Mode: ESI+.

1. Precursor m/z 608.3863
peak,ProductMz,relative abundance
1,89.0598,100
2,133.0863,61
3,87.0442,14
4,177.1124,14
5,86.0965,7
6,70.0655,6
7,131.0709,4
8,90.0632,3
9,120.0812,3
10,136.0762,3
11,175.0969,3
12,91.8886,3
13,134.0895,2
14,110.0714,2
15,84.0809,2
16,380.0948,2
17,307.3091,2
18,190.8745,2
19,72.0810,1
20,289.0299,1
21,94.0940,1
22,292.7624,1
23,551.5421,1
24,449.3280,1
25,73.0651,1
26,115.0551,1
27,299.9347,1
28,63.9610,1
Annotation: The ion is C26H58NO14+. Class: Organooxygen compounds. (p = 0.99). tR 168 s.
Fragment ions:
- m/z 177.1124 C8H17O4+
- m/z 133.0863 C6H13O3+
- m/z 131.0709 C6H11O3+
- m/z 89.0598 C4H9O2+
- m/z 87.0442 C4H7O2+

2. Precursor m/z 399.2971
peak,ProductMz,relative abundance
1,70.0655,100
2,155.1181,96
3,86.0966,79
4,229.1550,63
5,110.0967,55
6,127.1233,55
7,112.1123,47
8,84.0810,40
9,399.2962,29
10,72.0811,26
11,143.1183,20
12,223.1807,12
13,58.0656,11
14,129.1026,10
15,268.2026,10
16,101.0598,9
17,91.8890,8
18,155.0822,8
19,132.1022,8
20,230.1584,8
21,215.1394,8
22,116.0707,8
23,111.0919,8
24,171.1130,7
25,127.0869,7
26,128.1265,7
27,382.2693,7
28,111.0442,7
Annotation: Tentative composition C20H39N4O4+. (p = 0.70). tR 167 s.
Fragment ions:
- m/z 399.2962 C20H39N4O4+ (precursor)
- m/z 268.2026 C14H26N3O2+
- m/z 229.1550 C11H21N2O3+
- m/z 223.1807 C13H23N2O+
- m/z 215.1394 C10H19N2O3+
- m/z 171.1130 C8H15N2O2+
- m/z 155.1181 C8H15N2O+
- m/z 155.0822 C7H11N2O2+
- m/z 143.1183 C7H15N2O+
- m/z 132.1022 C6H14NO2+
- m/z 129.1026 C6H13N2O+
- m/z 127.1233 C7H15N2+
- m/z 127.0869 C6H11N2O+
- m/z 116.0707 C5H10NO2+
- m/z 112.1123 C7H14N+
- m/z 111.0919 C6H11N2+
- m/z 111.0442 C6H7O2+
- m/z 110.0967 C7H12N+
- m/z 101.0598 C5H9O2+
- m/z 86.0966 C5H12N+
- m/z 84.0810 C5H10N+
- m/z 72.0811 C4H10N+
- m/z 70.0655 C4H8N+
- m/z 58.0656 C3H8N+

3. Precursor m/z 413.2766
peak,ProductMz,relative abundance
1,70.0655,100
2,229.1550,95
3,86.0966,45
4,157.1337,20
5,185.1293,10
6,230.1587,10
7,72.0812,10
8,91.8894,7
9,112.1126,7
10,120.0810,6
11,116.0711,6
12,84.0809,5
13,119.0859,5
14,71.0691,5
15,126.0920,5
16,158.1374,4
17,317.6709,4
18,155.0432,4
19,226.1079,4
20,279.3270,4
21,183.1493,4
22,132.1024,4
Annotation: C20H37N4O5+; most likely C20H36N4O5 as [M+H]+. No structure assigned. Class: Polypeptides. (p = 0.99). tR 167 s.
Fragment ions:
- m/z 229.1550 C11H21N2O3+
- m/z 185.1293 C9H17N2O2+
- m/z 157.1337 C8H17N2O+
- m/z 126.0920 C7H12NO+
- m/z 120.0810 C8H10N+
- m/z 119.0859 C9H11+
- m/z 116.0711 C5H10NO2+
- m/z 112.1126 C7H14N+
- m/z 86.0966 C5H12N+
- m/z 84.0809 C5H10N+
- m/z 72.0812 C4H10N+
- m/z 70.0655 C4H8N+

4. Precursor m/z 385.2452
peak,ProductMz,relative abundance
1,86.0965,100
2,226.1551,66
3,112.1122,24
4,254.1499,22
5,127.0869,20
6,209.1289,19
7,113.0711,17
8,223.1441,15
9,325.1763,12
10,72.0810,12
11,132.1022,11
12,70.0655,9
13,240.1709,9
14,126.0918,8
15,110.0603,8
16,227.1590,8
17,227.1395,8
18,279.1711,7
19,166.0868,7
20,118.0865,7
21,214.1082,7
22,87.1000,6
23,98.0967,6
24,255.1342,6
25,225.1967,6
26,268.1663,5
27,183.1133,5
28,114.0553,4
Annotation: C18H33N4O5+; most likely C18H32N4O5 as [M+H]+. No structure assigned. (p = 0.72). tR 169 s.
Fragment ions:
- m/z 325.1763 C16H25N2O5+ (loss of C2H8N2)
- m/z 279.1711 C15H23N2O3+
- m/z 268.1663 C13H22N3O3+
- m/z 255.1342 C12H19N2O4+
- m/z 254.1499 C12H20N3O3+
- m/z 240.1709 C12H22N3O2+
- m/z 227.1395 C11H19N2O3+
- m/z 226.1551 C11H20N3O2+
- m/z 225.1967 C13H25N2O+
- m/z 223.1441 C12H19N2O2+
- m/z 214.1082 C10H16NO4+
- m/z 209.1289 C11H17N2O2+
- m/z 183.1133 C9H15N2O2+
- m/z 166.0868 C9H12NO2+
- m/z 132.1022 C6H14NO2+
- m/z 127.0869 C6H11N2O+
- m/z 126.0918 C7H12NO+
- m/z 118.0865 C5H12NO2+
- m/z 113.0711 C5H9N2O+
- m/z 112.1122 C7H14N+
- m/z 110.0603 C6H8NO+
- m/z 98.0967 C6H12N+
- m/z 86.0965 C5H12N+
- m/z 72.0810 C4H10N+
- m/z 70.0655 C4H8N+

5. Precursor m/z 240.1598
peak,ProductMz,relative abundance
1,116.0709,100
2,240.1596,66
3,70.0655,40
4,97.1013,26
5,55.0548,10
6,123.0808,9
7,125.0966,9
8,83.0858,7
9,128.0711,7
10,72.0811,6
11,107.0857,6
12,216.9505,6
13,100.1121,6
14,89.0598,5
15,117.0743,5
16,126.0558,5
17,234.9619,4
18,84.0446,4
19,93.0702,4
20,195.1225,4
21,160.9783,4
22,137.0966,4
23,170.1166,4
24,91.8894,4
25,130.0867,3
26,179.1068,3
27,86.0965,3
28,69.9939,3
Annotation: The ion is C13H22NO3+. Class: Carboxylic acids and derivatives. (p = 1.00). tR 166 s.
Fragment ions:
- m/z 240.1596 C13H22NO3+ (precursor)
- m/z 128.0711 C6H10NO2+
- m/z 126.0558 C6H8NO2+
- m/z 125.0966 C8H13O+
- m/z 123.0808 C8H11O+
- m/z 116.0709 C5H10NO2+
- m/z 107.0857 C8H11+
- m/z 100.1121 C6H14N+
- m/z 97.1013 C7H13+
- m/z 83.0858 C6H11+
- m/z 72.0811 C4H10N+
- m/z 70.0655 C4H8N+
- m/z 55.0548 C4H7+

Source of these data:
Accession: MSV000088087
